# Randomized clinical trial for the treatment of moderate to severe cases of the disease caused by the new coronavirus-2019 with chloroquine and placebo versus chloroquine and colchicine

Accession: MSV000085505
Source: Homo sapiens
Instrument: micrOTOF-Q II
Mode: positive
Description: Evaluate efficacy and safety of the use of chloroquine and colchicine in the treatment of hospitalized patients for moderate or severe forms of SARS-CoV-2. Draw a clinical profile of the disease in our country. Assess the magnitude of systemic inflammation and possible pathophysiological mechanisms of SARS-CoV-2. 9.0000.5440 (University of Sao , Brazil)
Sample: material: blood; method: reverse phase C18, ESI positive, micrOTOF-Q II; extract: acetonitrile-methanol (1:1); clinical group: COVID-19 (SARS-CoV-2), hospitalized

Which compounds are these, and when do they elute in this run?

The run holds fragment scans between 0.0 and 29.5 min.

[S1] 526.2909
top, >50%: [385.269]
high, 15-50%: [481.223]
mid, 4-15%: [526.288 [C27H45NO7P+ precursor], 524.294, 508.277 [C27H43NO6P+ (H2O lost)], 482.207, 463.220 [C25H36O6P+ (C2H9NO lost)], 440.074, 412.276, 410.082, 386.273, 365.977, 355.973, 336.989, 293.224, 275.929, 233.832, 143.084 [C11H11+], 133.107, 128.059, 106.058, 105.066]
[S2] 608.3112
top, >50%: [415.251 [C18H39O10+ (C6H11NO6 lost)]]
high, 15-50%: [608.309 [C24H50NO16+ precursor], 416.251 [C17H38NO10+ (C7H12O6 lost)]]
low, <4%: [417.251, 397.231, 371.230, 327.199, 283.173, 133.085]
[S3] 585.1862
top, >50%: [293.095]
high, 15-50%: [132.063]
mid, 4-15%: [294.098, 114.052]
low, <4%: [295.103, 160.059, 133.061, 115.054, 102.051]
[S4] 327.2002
top, >50%: [327.199 [C14H31O8+ precursor], 133.085 [C6H13O3+ (C8H18O5 lost)]]
high, 15-50%: [283.173 [C12H27O7+ (C2H4O lost)], 89.055]
mid, 4-15%: [309.174, 284.178, 134.089, 110.072, 103.033, 91.079]
low, <4%: [309.296, 285.177, 281.996, 280.101, 265.116, 195.114, 177.094, 134.828, 131.086, 102.940]
[S5] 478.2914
top, >50%: [337.271 [C21H37O3+ (C2H8NO4P lost)]]
high, 15-50%: [338.271 [C20H36NO3+ (C3H9O4P lost)], 306.279 [C20H36NO+ (C3H9O6P lost)]]
mid, 4-15%: [478.288 [C23H45NO7P+ precursor], 461.287, 460.288, 234.126, 136.971, 133.086 [C6H13O3+], 98.977]
low, <4%: [450.830, 441.919, 393.035, 392.875, 377.935, 353.198, 345.879, 344.019, 325.155, 302.010, 279.220, 268.902]
[S6] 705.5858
top, >50%: [705.587 [C39H82N2O6P+ precursor]]
high, 15-50%: [184.074]
mid, 4-15%: [703.538, 702.468, 687.583 [C39H80N2O5P+ (H2O lost)], 686.445, 618.803, 602.781, 571.000, 526.831, 508.358, 478.377, 429.273, 422.230, 417.015, 393.024, 380.941, 320.067, 318.887, 298.212 [C13H33NO4P+], 124.996, 104.100]
[S7] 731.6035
top, >50%: [731.597 [C41H84N2O6P+ precursor]]
high, 15-50%: [184.071 [C5H15NO4P+]]
mid, 4-15%: [713.598 [C41H82N2O5P+ (H2O lost)], 497.341, 496.338, 124.996, 104.102, 98.985 [H4O4P+]]
low, <4%: [652.884, 636.259, 589.242, 560.333, 554.851, 518.330, 511.244, 478.280, 464.294, 456.138, 391.320, 359.838, 285.924, 120.066 [C4H10NO3+]]

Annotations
S1 (526.2909): Fragments are those of a lysophosphatidylethanolamine. Mass fits LPE 22:6, C27H44NO7P, as [M+H]+. Double-bond position and branching are not determined. RT = 14.5 min
S2 (608.3112): The ion is C24H50NO16+. RT = 4.2 min
S3 (585.1862): The ion is C20H33N4O16+. Class: Carboxylic acids and derivatives. RT = 1.4 min
S4 (327.2002): heptaethylene glycol, OCCOCCOCCOCCOCCOCCOCCO; C14H30O8, [M+H]+. No standard was run. Class: Organooxygen compounds. RT = 3.5 min.
Structure candidates for C14H30O8 [M+H]+, most likely first: heptaethylene glycol, OCCOCCOCCOCCOCCOCCOCCO, p=100%; not listed, p=0%
S5 (478.2914): Lipid: LPE 18:2 (C23H44NO7P, [M+H]+). RT = 14.5 min
S6 (705.5858): SM 34:0;O2, C39H81N2O6P, [M+H]+; sphingomyelin by its class-specific fragments. RT = 16.3 min
S7 (731.6035): sphingomyelin; SM 36:1;O2; C41H83N2O6P; [M+H]+. RT = 15.4 min
